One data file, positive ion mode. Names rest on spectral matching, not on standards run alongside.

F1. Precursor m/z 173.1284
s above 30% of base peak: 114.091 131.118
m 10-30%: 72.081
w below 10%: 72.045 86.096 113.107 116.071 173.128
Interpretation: Main product ions: 131.118 C6H15N2O+, 114.091 C6H12NO+, 72.081 C4H10N+. C8H16N2O2, seen as [M+H]+. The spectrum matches N-(4-acetamidobutyl)acetamide, CC(=O)NCCCCNC(C)=O (MSI level 2). (Carboxylic acids and derivatives). RT = 0.5 min

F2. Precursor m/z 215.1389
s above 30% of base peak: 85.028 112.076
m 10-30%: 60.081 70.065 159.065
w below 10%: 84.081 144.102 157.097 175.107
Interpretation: Main product ions: 112.076 C6H10NO+, 85.028 C4H5O2+, 70.065 C4H8N+. Best ion formula, uncertain: C10H19N2O3+. (p = 0.63). RT = 0.4 min

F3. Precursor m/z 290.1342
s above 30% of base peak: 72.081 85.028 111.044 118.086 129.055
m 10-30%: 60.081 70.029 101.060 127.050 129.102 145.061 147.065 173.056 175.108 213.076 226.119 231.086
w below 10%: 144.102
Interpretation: Peaks explained: 85.028 C4H5O2+, 72.081 C4H10N+. C11H20N3O6+; most likely C11H19N3O6 as [M+H]+. No structure assigned. (p = 1.00). RT = 0.4 min.
Ranked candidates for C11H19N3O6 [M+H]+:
  0.08 Asp-Gly-Val, CC(C)C(NC(=O)CNC(=O)C(N)CC(=O)O)C(=O)O
  0.03 CC(C)C(NC(=O)CNC(=O)CC(N)C(=O)O)C(=O)O (in silico)
  0.89 none of these

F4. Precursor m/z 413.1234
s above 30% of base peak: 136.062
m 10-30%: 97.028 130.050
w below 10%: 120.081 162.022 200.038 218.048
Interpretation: C15H21N6O6S+; most likely C15H20N6O6S as [M+H]+. No structure assigned. Likely class: 5'-deoxyribonucleosides. (p = 0.99). RT = 0.5 min.
Ranked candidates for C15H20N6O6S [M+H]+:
  0.22 CC(=O)NC(CSCC1OC(n2cnc3c(N)ncnc32)C(O)C1O)C(=O)O (in silico)
  0.78 none of these

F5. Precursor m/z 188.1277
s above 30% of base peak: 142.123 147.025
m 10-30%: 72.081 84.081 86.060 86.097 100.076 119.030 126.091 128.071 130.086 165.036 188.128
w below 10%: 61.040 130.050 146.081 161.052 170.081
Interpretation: Peaks explained: 142.123 C8H16NO+, 84.081 C5H10N+. C9H18NO3+; most likely C9H17NO3 as [M+H]+. No structure assigned. (p = 0.97). RT = 0.4 min

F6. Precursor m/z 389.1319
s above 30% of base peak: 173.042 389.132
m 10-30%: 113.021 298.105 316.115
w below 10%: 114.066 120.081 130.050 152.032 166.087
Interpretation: Fragments: 316.115 C15H19NNaO5+, 173.042 C5H10NaO5+. C17H22N2NaO7+; most likely C17H22N2O7 as [M+Na]+. No structure assigned. (p = 0.94). RT = 0.5 min.
Ranked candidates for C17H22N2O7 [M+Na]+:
  0.49 O=C(O)C1Cc2c([nH]c3ccccc23)C(C(O)C(O)C(O)C(O)CO)N1
  0.15 Tryptophan 2-C-mannoside, NC(Cc1c(C2OC(CO)C(O)C(O)C2O)[nH]c2ccccc12)C(=O)O
  0.04 CCC(O)C(O)(O)C(O)(O)C1NC(C(=O)O)Cc2c1[nH]c1ccccc21
  0.32 none of these

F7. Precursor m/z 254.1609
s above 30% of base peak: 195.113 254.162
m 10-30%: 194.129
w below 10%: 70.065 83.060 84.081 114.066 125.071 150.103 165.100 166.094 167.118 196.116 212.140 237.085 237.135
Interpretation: Main product ions: 195.113 C10H15N2O2+, 194.129 C10H16N3O+. The ion is C11H20N5O2+. (p = 1.00). RT = 0.5 min

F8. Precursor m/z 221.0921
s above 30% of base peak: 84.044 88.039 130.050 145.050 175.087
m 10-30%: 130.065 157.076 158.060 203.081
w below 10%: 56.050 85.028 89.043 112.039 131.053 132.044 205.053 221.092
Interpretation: Assigned ions: 175.087 C10H11N2O+, 130.050 C5H8NO3+, 88.039 C3H6NO2+. C11H13N2O3+; most likely C11H12N2O3 as [M+H]+. No structure assigned. (p = 0.94). RT = 0.4 min.
Ranked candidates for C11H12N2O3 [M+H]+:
  0.33 Oxindolylalanine, NC(CC1C(=O)Nc2ccccc21)C(=O)O
  0.12 O=C(O)C1CC2(O)c3ccccc3NC2N1
  0.05 O=CC1CC2(O)c3ccccc3NC2(O)N1
  0.50 none of these

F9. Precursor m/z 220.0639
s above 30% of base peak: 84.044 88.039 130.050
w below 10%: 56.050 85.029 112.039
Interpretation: Fragment formulas: 130.050 C5H8NO3+, 112.039 C5H6NO2+, 88.039 C3H6NO2+, 84.044 C4H6NO+. C8H14NO4S+; most likely C8H13NO4S as [M+H]+. No structure assigned. (p = 0.97). RT = 0.4 min.
Ranked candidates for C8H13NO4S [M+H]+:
  0.13 N-acetylalliin, C=CCS(=O)CC(NC(C)=O)C(=O)O
  0.87 none of these

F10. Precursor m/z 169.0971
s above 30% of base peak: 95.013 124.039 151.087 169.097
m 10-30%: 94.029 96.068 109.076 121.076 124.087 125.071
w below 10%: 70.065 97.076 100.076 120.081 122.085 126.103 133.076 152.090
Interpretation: Main product ions: 151.087 C8H11N2O+, 124.039 C6H6NO2+, 109.076 C6H9N2+, 95.013 C5H3O2+. C8H13N2O2+; most likely C8H12N2O2 as [M+H]+. No structure assigned. (p = 0.86). RT = 0.5 min

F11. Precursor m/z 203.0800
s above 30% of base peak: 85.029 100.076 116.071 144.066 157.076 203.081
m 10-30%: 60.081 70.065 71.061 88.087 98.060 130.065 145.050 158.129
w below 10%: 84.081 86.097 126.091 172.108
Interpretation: Fragments: 157.076 C10H9N2+, 130.065 C9H8N+, 98.060 C5H8NO+, 85.029 C4H5O2+. The ion is C11H11N2O2+. (p = 0.99). RT = 0.4 min

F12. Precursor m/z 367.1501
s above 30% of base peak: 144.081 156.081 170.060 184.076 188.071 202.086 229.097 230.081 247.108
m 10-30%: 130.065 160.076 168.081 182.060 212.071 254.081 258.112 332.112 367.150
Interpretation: Assigned ions: 247.108 C13H15N2O3+, 230.081 C13H12NO3+, 229.097 C13H13N2O2+, 188.071 C11H10NO2+, 156.081 C11H10N+, 144.081 C10H10N+. Formula C17H22N2O7 ([M+H]+), rings plus double bonds: 8. No structure assigned. RT = 0.4 min

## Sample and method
Species: Homo sapiens
MS platform: Q Exactive
Preparation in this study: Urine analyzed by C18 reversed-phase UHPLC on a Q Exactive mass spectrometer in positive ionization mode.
Method: C18 RP-UHPLC positive mode, Q Exactive
Clinical group: type 1 diabetes
Material: urine
Project: SEED Grants - - Urine
